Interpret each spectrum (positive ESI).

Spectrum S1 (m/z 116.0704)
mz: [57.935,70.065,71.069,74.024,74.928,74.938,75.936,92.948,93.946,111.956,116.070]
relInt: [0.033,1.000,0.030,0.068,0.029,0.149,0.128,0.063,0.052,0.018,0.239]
ion: [null,"C4H8N+ (CH2O2 lost)",null,"C2H4NO2+ (C3H6 lost)",null,null,null,null,null,null,"precursor"]
Composition C5H10NO2+; not identified further. Likely class: Carboxylic acids and derivatives. May be an in-source fragment. Confidence 0.99. RT = 14 s

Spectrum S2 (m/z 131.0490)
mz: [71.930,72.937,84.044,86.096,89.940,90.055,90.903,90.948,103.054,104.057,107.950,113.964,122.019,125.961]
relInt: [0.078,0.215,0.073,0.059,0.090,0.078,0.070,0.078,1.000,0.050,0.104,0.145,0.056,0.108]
ion: [null,null,null,null,null,null,null,null,"C8H7+ (CO lost)",null,null,null,null,null]
Composition C9H7O+; not identified further. Confidence 1.00. RT = 29 s.
Candidates for C9H8O2 [M+H-H2O]+, with the chance of each: Cinnamic acid, O=C(O)C=Cc1ccccc1, p=0.14 | other, p=0.86

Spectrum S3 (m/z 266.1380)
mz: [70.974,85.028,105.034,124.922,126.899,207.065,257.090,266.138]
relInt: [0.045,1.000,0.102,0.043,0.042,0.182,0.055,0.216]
ion: [null,"C4H5O2+ (C10H15NO2 lost)","C7H5O+ (C7H15NO3 lost)",null,null,"C11H11O4+ (C3H9N lost)",null,"precursor"]
Composition C14H20NO4+; not identified further. Confidence 1.00. RT = 125 s

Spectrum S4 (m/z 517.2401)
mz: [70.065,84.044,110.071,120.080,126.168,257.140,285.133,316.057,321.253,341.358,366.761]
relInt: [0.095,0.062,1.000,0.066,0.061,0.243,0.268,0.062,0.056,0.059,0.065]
ion: ["C4H8N+","C4H6NO+","C5H8N3+","C8H10N+",null,"C14H17N4O+","C14H21O6+","C14H10N3O6+",null,null,null]
Likely formula C24H32N6O7 ([M+H]+, ion C24H33N6O7+). Likely class: Polypeptides. Confidence 0.97. RT = 141 s.
Candidates for C24H32N6O7 [M+H]+, with the chance of each: CC(C)C(NC(=O)C(Cc1ccccc1)NC(=O)C(N)Cc1cnc[nH]1)C(=O)NC(CC(=O)O)C(=O)O (in silico), p=0.10 | CC(C)C(NC(=O)C(CC(=O)O)NC(=O)C(Cc1ccccc1)NC(=O)C(N)Cc1cnc[nH]1)C(=O)O (in silico), p=0.08 | other, p=0.82

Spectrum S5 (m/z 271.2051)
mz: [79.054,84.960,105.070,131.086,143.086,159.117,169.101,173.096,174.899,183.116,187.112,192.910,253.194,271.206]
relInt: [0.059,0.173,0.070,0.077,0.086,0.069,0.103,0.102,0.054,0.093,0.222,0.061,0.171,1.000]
ion: ["C6H7+ (C13H20O lost)",null,"C8H9+ (C11H18O lost)","C10H11+ (C9H16O lost)","C11H11+ (C8H16O lost)","C12H15+ (C7H12O lost)","C13H13+ (C6H14O lost)","C12H13O+ (C7H14 lost)",null,"C14H15+ (C5H12O lost)","C13H15O+ (C6H12 lost)",null,"C19H25+ (H2O lost)","precursor"]
Composition C19H27O+; not identified further. Confidence 0.96. RT = 271 s

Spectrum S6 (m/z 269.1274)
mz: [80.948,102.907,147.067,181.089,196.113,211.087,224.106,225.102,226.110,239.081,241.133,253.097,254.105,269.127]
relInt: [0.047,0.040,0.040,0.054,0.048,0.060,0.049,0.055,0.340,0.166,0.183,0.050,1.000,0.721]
ion: [null,null,null,null,null,"C13H11N2O+ (C3H6O lost)",null,"C14H13N2O+ (C2H4O lost)","C14H14N2O+•","C14H11N2O2+ (C2H6 lost)","C15H17N2O+ (CO lost)","C15H13N2O2+ (CH4 lost)","C15H14N2O2+•","precursor"]
Likely formula C16H16N2O2 ([M+H]+, ion C16H17N2O2+). Confidence 0.92. RT = 312 s.
Candidates for C16H16N2O2 [M+H]+, with the chance of each: C=C1C=C(C)c2cc3c(C)cc(O)nc3c(O)c2N1C, p=0.09 | CC1=CC(C)N2C(=O)C3=C4C(C)=CC(C)N4C(=O)C3=C12, p=0.08 | CC1=C(C)CC2=C(C1)C(=O)c1nc(C)c(C)nc1C2=O, p=0.08 | CC1(C)C(=O)Nc2cc3c4c([nH]c3cc21)C(=O)CCC4 (in silico), p=0.03 | other, p=0.72

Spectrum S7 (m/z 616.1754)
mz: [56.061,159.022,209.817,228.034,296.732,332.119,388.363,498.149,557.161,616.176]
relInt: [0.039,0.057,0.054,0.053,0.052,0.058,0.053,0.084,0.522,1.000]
ion: [null,null,null,null,null,null,null,null,"C25H23F2N6O7+ (C2H2FN lost)","precursor"]
Formula only (level 4): C27H24F3N7O7, [M+H]+. RT = 381 s

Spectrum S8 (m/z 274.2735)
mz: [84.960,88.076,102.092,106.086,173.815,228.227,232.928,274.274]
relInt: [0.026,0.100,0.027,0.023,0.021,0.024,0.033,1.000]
ion: [null,"C4H10NO+ (C12H26O lost)","C5H12NO+ (C11H24O lost)","C4H12NO2+ (C12H24 lost)",null,null,null,"precursor"]
Composition C16H36NO2+; not identified further. Confidence 1.00. RT = 387 s.
Candidates, with the chance of each: Palmitic acid, CCCCCCCCCCCCCCCC(=O)O as [M+NH4]+, p=0.30 | Lauryldiethanolamine, CCCCCCCCCCCCN(CCO)CCO as [M+H]+, p=0.30 | other, p=0.40

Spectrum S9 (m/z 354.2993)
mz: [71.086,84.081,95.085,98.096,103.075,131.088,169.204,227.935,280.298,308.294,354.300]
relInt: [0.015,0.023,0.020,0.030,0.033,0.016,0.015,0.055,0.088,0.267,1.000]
ion: ["C5H11+","C5H10N+","C7H11+","C6H12N+","C5H11O2+",null,null,null,null,"C20H38NO+ (CH2O2 lost)","precursor"]
Likely formula C21H39NO3 ([M+H]+, ion C21H40NO3+). Confidence 0.91. RT = 403 s

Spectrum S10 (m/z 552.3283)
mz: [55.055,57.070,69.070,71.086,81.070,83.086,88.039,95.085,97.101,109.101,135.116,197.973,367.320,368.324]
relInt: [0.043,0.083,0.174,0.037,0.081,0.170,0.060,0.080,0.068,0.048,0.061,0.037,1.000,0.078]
ion: ["C4H7+","C4H9+","C5H9+",null,"C6H9+","C6H11+","C3H6NO2+","C7H11+","C7H13+","C8H13+","C10H15+",null,"C23H43O3+ (C3H8NO6P lost)",null]
Composition C26H51NO9P+; not identified further. Likely class: Glycerophospholipids. Confidence 0.99. RT = 406 s

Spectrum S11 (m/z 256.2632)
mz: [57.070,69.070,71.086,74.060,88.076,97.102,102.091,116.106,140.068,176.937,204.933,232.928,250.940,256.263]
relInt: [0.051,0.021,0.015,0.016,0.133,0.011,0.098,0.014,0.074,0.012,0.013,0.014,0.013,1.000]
ion: ["C4H9+ (C12H25NO lost)","C5H9+ (C11H25NO lost)","C5H11+ (C11H23NO lost)","C3H8NO+ (C13H26 lost)","C4H10NO+ (C12H24 lost)","C7H13+ (C9H21NO lost)","C5H12NO+ (C11H22 lost)","C6H14NO+ (C10H20 lost)",null,null,null,null,null,"precursor"]
[M+H]+ of C16H33NO: Palmitamide, CCCCCCCCCCCCCCCC(N)=O, or an isomer much like it. Confidence 0.92. RT = 456 s.
Candidates for C16H33NO [M+H]+, with the chance of each: Palmitamide, CCCCCCCCCCCCCCCC(N)=O, p=0.92 | other, p=0.08

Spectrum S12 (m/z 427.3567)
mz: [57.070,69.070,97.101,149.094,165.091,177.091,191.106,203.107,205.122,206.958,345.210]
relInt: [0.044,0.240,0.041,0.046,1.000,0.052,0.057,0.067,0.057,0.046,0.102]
ion: ["C4H9+","C5H9+","C7H13+",null,"C10H13O2+","C11H13O2+","C12H15O2+","C13H15O2+","C13H17O2+",null,null]
Composition C29H47O2+; not identified further. Likely class: Prenol lipids. Confidence 0.99. RT = 486 s

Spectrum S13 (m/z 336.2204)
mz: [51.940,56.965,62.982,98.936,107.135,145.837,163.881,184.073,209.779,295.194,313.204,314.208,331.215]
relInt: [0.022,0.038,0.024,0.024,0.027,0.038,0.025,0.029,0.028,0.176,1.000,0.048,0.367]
Unassigned. RT = 495 s

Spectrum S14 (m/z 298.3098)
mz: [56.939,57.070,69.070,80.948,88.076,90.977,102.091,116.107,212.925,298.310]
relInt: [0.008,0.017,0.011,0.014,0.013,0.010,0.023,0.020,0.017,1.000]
ion: [null,"C4H9+","C5H9+",null,"C4H10NO+",null,"C5H12NO+ (C14H28 lost)","C6H14NO+ (C13H26 lost)",null,"precursor"]
Likely formula C19H39NO ([M+H]+, ion C19H40NO+). Confidence 0.92. RT = 515 s.
Candidates for C19H39NO [M+H]+, with the chance of each: nonadecanamide, CCCCCCCCCCCCCCCCCCC(N)=O, p=0.25 | other, p=0.75

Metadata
Organism or sample type: Mus musculus
Mass spectrometer: Q Exactive
Preparation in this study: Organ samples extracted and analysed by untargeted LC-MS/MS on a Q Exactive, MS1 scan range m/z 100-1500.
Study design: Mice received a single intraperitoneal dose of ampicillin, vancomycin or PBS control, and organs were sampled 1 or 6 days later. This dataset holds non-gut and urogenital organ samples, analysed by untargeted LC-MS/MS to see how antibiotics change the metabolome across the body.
Material: lung
Sex: female
Study: ABX 3D Mouse Plates 22-28
Accession: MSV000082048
